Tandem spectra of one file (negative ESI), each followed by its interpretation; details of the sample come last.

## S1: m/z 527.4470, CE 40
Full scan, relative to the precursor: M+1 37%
63.9625/17
177.0956/14
202.0789/26
229.1598/27 C16H21O-
231.1753/41 C16H23O-
257.1548/105 C17H21O2-
275.1651/12 C17H23O3-
527.4468/999 precursor
Likely formula C35H60O3 ([M-H]-, ion C35H59O3-). Elutes at 0.2 min.
Ranked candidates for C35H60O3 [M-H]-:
- CCCCCCCCCCCCCCCCCCOC(=O)C=Cc1cc(C(C)(C)C)c(O)c(C(C)(C)C)c1 (23%)
- CCCCCCCCCCCCCCCCCCOC(=O)C=Cc1cc(C(C)(C)C)cc(C(C)(C)C)c1O (8%)
- octadecyl 2-(3,5-ditert-butyl-2-hydroxyphenyl)prop-2-enoate, C=C(C(=O)OCCCCCCCCCCCCCCCCCC)c1cc(C(C)(C)C)cc(C(C)(C)C)c1O (3%)
- not listed (66%)

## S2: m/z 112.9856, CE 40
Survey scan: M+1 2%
40.0193/36
44.9982/224
68.9958/999 CF3- (CO2 lost)
112.9856/300 precursor
Ion formula C2F3O2-; adduct and structure open. Likely class: Carboxylic acids and derivatives. May be an in-source fragment. Elutes at 0.2 min.

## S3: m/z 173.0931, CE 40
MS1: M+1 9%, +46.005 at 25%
41.9985/999 CNO-
44.0142/824 CH2NO-
68.0955/57
74.8949/54
99.0198/599 C3H3N2O2- (C4H10O lost)
132.1413/62
173.0935/186 precursor
Likely formula C7H14N2O3 ([M-H]-, ion C7H13N2O3-). Elutes at 0.2 min.

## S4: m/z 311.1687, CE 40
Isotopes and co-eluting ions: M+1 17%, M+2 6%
95.9513/5
183.0121/162 C8H7O3S-
184.0202/66 C8H8O3S-•
197.0284/20 C9H9O3S-
198.0350/8
202.0789/145
202.1032/7
203.0816/22
227.0612/13
311.1682/999 precursor
Likely formula C17H28O3S ([M-H]-, ion C17H27O3S-). Likely class: Benzene and substituted derivatives. Elutes at 0.2 min.
Ranked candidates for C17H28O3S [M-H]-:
- 4-undecan-3-ylbenzenesulfonic acid, CCCCCCCCC(CC)c1ccc(S(=O)(=O)O)cc1 (9%)
- C11-LAS, CCCCCCC(CCCC)c1ccc(S(=O)(=O)O)cc1 (6%)
- 4-undecan-2-ylbenzenesulfonic acid, CCCCCCCCCC(C)c1ccc(S(=O)(=O)O)cc1 (5%)
- 4-undecan-6-ylbenzenesulfonic acid, CCCCCC(CCCCC)c1ccc(S(=O)(=O)O)cc1 (4%)
- 4-undecan-4-ylbenzenesulfonic acid, CCCCCCCC(CCC)c1ccc(S(=O)(=O)O)cc1 (in silico) (3%)
- not listed (73%)

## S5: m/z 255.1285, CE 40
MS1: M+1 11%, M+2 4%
57.9757/164 CNS-
66.0098/425
84.0204/18
94.0040/16
99.9974/63
111.0311/72
143.0034/540
145.1056/63 C8H17S-
202.0789/490
203.0829/82
219.8452/47
227.0644/33
255.1286/999 precursor
Likely formula C11H20N4OS ([M-H]-, ion C11H19N4OS-). Elutes at 0.3 min.

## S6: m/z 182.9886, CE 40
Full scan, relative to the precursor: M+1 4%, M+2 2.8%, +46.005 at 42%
61.9884/740
68.9958/507 CF3-
112.9856/999 C2F3O2- (CHF3 lost)
121.0663/31
132.9925/26
182.9891/51 precursor
Ion formula C3HF6O2-; adduct and structure open. Likely class: Organooxygen compounds. Elutes at 0.4 min.

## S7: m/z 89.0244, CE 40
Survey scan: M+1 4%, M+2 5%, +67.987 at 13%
41.0032/30 C2HO- (CH4O2 lost)
43.0189/160 C2H3O- (CH2O2 lost)
89.0244/999 precursor
Ion formula C3H5O3-; adduct and structure open. Elutes at 0.9 min.

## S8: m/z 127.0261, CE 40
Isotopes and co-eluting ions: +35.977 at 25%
41.0147/50
41.9985/214 CNO- (C2H3N3O lost)
84.0203/820
127.0263/999 precursor
Ion formula C3H3N4O2-; adduct and structure open. Elutes at 1.6 min.

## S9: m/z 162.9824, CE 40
61.9884/22
118.9926/999 C2F5- (CO2 lost)
162.9828/55 precursor
PFPrA, O=C(O)C(F)(F)C(F)(F)F; C3HF5O2, [M-H]-. No standard was run. Elutes at 1.7 min.
Ranked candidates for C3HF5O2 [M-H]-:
- PFPrA, O=C(O)C(F)(F)C(F)(F)F (93%)
- not listed (7%)

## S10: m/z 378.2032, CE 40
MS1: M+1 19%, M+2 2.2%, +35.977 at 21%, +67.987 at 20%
115.0878/164 C5H11N2O-
116.0718/544 C5H10NO2-
119.0503/143 C8H7O-
125.0722/56 C6H9N2O-
127.0878/11
129.1034/131 C6H13N2O-
155.0827/62 C7H11N2O2-
202.0788/40
218.1188/202 C13H16NO2-
228.1720/143 C11H22N3O2-
261.1247/117 C14H17N2O3-
272.1618/48 C12H22N3O4-
334.2134/11
378.2036/999 precursor
Ion formula C19H28N3O5-; adduct and structure open. Elutes at 1.7 min.

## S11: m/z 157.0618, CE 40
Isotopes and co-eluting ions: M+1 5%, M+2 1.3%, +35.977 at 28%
81.0458/68 C4H5N2- (C2H4O3 lost)
109.0408/999 C5H5N2O- (CH4O2 lost)
157.0620/77 precursor
Likely formula C6H10N2O3 ([M-H]-, ion C6H9N2O3-). Elutes at 1.9 min.
Ranked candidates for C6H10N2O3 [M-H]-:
- 1-(1H-imidazol-4-yl)propane-1,2,3-triol, OCC(O)C(O)c1c[nH]cn1 (39%)
- 1-(1H-pyrazol-5-yl)propane-1,2,3-triol, OCC(O)C(O)c1ccn[nH]1 (13%)
- not listed (48%)

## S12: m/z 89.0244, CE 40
41.0034/23 C2HO- (CH4O2 lost)
43.0190/123 C2H3O- (CH2O2 lost)
74.0691/11
89.0244/999 precursor
Ion formula C3H5O3-; adduct and structure open. Elutes at 1.9 min.

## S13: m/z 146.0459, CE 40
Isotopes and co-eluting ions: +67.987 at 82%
61.9884/879
62.9318/156
66.0101/243
101.9340/294
102.0563/999 C4H8NO2- (CO2 lost)
113.0057/152
128.0357/460 C5H6NO3- (H2O lost)
146.0461/901 precursor
Ion formula C5H8NO4-; adduct and structure open. Likely class: Carboxylic acids and derivatives. Elutes at 2.2 min.

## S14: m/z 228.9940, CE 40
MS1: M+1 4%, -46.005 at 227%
68.9958/362 CF3-
112.9856/999 C2F3O2-
132.9918/54 C2HF4O2- (C2H2F2O2 lost)
182.9549/43
182.9886/581 C3HF6O2- (CH2O2 lost)
202.0787/87
Ion formula C4H3F6O4-; adduct and structure open. Likely class: Organooxygen compounds. Elutes at 3.0 min.

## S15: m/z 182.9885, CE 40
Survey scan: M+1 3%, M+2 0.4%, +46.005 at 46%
68.9958/590 CF3-
112.9856/999 C2F3O2- (CHF3 lost)
132.9919/38
182.9888/57 precursor
Ion formula C3HF6O2-; adduct and structure open. Elutes at 3.0 min.

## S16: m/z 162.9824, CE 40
44.9983/86
118.9927/999 C2F5- (CO2 lost)
162.9826/89 precursor
PFPrA, O=C(O)C(F)(F)C(F)(F)F; C3HF5O2, [M-H]-. No standard was run. Elutes at 3.0 min.
Ranked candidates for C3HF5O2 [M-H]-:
- PFPrA, O=C(O)C(F)(F)C(F)(F)F (93%)
- not listed (7%)

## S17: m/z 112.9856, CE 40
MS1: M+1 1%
44.9982/205
68.9958/999 CF3- (CO2 lost)
112.9857/283 precursor
Ion formula C2F3O2-; adduct and structure open. Likely class: Carboxylic acids and derivatives. May be an in-source fragment. Elutes at 3.1 min.

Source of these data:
Organism listed for the study: Gastrolobium bilobum
MS platform: Thermo Orbitrap Exploris 240
Treatment: untreated control
Sample metadata: tissue factor: Bacteria Extract; material: Plant; treatment factor: No Treatment
Project: Untargeted analysis of Gastrolobium bilobum
